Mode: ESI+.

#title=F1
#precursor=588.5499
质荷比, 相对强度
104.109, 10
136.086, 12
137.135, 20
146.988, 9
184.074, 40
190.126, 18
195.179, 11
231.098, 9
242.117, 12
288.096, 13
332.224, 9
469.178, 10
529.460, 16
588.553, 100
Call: Not annotated. Observed at 9.7 min.

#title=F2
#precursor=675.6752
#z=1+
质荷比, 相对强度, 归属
95.088, 6, 
97.105, 6, 
111.082, 5, 
121.103, 4, 
142.128, 4, 
163.154, 7, 
184.072, 12, 
212.202, 12, 
237.225, 8, 
303.305, 26, C22H39+
321.315, 21, C22H41O+
338.342, 100, C22H44NO+
339.347, 18, 
358.167, 4, 
Call: Composition C44H87N2O2+; not identified further. Class: Fatty Acyls. Estimated probability 0.99. Observed at 9.8 min.

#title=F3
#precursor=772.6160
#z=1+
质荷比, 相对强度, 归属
89.062, 9, 
111.119, 7, 
125.135, 4, 
133.083, 4, 
169.201, 7, 
177.110, 8, 
184.073, 100, C5H15NO4P+
185.077, 10, 
264.268, 6, C18H34N+
330.186, 5, 
341.334, 7, 
755.587, 8, 
770.616, 4, 
772.614, 12, C44H87NO7P+ precursor
Call: Level 3: PC O-36:2 | C44H86NO7P | [M+H]+. Sum composition; the individual chains are not resolved. Observed at 9.9 min.

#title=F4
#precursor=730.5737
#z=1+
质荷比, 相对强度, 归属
109.106, 9, 
133.093, 9, 
135.116, 10, C10H15+
184.074, 80, 
185.075, 8, 
294.315, 7, C20H40N+
307.297, 9, C21H39O+
339.287, 100, C21H39O3+
340.293, 18, 
392.291, 11, 
667.480, 12, 
668.482, 8, 
727.485, 9, 
728.509, 7, 
Call: Composition C41H81NO7P+; not identified further. Class: Glycerophospholipids. Estimated probability 1.00. Observed at 9.9 min.

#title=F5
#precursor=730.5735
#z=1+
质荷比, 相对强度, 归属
95.092, 8, 
109.101, 7, C8H13+
139.155, 6, 
149.134, 8, 
184.074, 71, 
247.238, 6, 
265.248, 8, 
294.314, 7, C20H40N+
307.305, 13, 
325.258, 5, 
339.289, 100, C21H39O3+
340.295, 31, 
392.292, 19, 
589.557, 5, C39H73O3+
Call: Composition C41H81NO7P+; not identified further. Estimated probability 0.99. Observed at 10.4 min.

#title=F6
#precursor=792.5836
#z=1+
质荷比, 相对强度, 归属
141.097, 4, 
181.090, 4, 
184.074, 100, C12H10NO+
185.080, 9, 
194.202, 6, 
267.275, 4, 
587.419, 4, 
588.463, 6, 
605.554, 11, 
620.388, 4, 
680.431, 6, 
789.397, 4, 
790.573, 5, 
792.583, 12, C46H83NO7P+ precursor
Call: Lipid: PC O-38:6 (C46H82NO7P, [M+H]+). Observed at 10.6 min.

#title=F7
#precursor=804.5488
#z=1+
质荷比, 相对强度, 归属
146.982, 21, C2H5NaO4P+
164.991, 8, C2H7NaO5P+
184.074, 100, C12H10NO+
311.107, 8, 
312.118, 7, 
313.279, 8, 
599.492, 8, 
621.483, 57, 
622.484, 32, 
623.488, 10, 
745.475, 40, C41H71NaO8P+ (loss of C3H9N)
746.474, 8, C40H70NNaO8P+ (loss of C4H10)
747.478, 7, 
804.551, 39, C44H80NNaO8P+ precursor
Call: Composition C44H80NNaO8P+; not identified further. Class: Glycerophospholipids. Estimated probability 0.98. Observed at 10.6 min.

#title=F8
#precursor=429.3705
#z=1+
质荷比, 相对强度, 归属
137.094, 15, 
149.098, 19, 
163.109, 34, 
165.092, 100, C10H13O2+
177.090, 62, C11H13O2+
179.107, 53, C11H15O2+
185.131, 13, C14H17+
187.111, 19, C13H15O+
191.107, 37, C12H15O2+
203.108, 15, 
205.121, 34, C13H17O2+
215.136, 17, 
220.141, 13, 
429.376, 14, C29H49O2+ precursor
Call: Composition C29H49O2+; not identified further. Estimated probability 0.95. Observed at 10.8 min.

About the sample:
Species: Homo sapiens
Mass spectrometer: maXis
Preparation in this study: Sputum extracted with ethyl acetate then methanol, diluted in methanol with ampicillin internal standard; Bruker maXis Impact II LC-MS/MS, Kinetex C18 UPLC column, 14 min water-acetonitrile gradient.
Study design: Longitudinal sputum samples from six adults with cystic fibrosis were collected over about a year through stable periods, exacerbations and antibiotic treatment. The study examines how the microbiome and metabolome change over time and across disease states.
This injection: extract: ethyl acetate and methanol; clinical group: cystic fibrosis; material: sputum; method: Bruker maXis Impact II, C18 reversed-phase LC-MS/MS
Project: Longitudinal CF Sputum Samples
Keywords: Cystic Fibrosis
